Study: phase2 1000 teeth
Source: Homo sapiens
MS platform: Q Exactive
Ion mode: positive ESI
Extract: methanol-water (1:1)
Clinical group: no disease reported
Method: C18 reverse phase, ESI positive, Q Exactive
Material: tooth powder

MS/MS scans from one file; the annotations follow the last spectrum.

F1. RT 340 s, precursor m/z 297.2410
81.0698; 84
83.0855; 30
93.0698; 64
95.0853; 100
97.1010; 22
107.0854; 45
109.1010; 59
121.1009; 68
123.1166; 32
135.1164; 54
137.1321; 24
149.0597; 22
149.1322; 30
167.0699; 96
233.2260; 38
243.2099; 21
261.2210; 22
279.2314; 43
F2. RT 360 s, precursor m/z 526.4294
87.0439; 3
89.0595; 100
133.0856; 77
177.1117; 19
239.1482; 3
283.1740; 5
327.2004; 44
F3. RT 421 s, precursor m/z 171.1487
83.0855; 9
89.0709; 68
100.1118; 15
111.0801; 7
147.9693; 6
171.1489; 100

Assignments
F1 (297.2410): Ion formula C18H33O3+; adduct and structure open. Confidence 0.90.
Fragment ions: m/z 81.0698 C6H9+; m/z 83.0855 C6H11+; m/z 93.0698 C7H9+; m/z 95.0853 C7H11+; m/z 97.1010 C7H13+; m/z 107.0854 C8H11+ (loss of C10H22O3); m/z 109.1010 C8H13+ (loss of C10H20O3); m/z 121.1009 C9H13+ (loss of C9H20O3); m/z 123.1166 C9H15+ (loss of C9H18O3); m/z 135.1164 C10H15+ (loss of C8H18O3); m/z 137.1321 C10H17+ (loss of C8H16O3); m/z 149.1322 C11H17+ (loss of C7H16O3); m/z 233.2260 C17H29+ (loss of CH2O2 + H2O); m/z 243.2099 C18H27+ (loss of 3 H2O); m/z 261.2210 C18H29O+ (loss of 2 H2O); m/z 279.2314 C18H31O2+ (loss of H2O)
F2 (526.4294): Ion C27H60NO8+, likely [M+NH4]+ of C27H56O8; structure open. Likely class: Organooxygen compounds. Confidence 0.99.
Fragment ions: m/z 283.1740 C12H27O7+; m/z 327.2004 C14H31O8+ (loss of C13H29N)
Possible structures for C27H56O8 [M+NH4]+ (probability): CCCCCCCCCCCCCOCCOCCOCCOCCOCCOCCOCCO: 0.19; CCCCCCCCCCCC(C)OCCOCCOCCOCCOCCOCCOCCO (in silico): 0.10; not listed: 0.71
F3 (171.1487): Ion C9H19N2O+, likely [M+H]+ of C9H18N2O; structure open. Confidence 0.97.
Fragment ions: m/z 83.0855 C6H11+ (loss of C3H8N2O); m/z 89.0709 C3H9N2O+ (loss of C6H10); m/z 100.1118 C6H14N+ (loss of C3H5NO); m/z 111.0801 C7H11O+ (loss of C2H8N2); m/z 171.1489 C9H19N2O+ precursor
Possible structures for C9H18N2O [M+H]+ (probability): 1-Cyclohexyl-3-ethylurea, CCNC(=O)NC1CCCCC1: 0.24; 2-amino-N-cyclohexylpropanamide, CC(N)C(=O)NC1CCCCC1: 0.07; not listed: 0.69
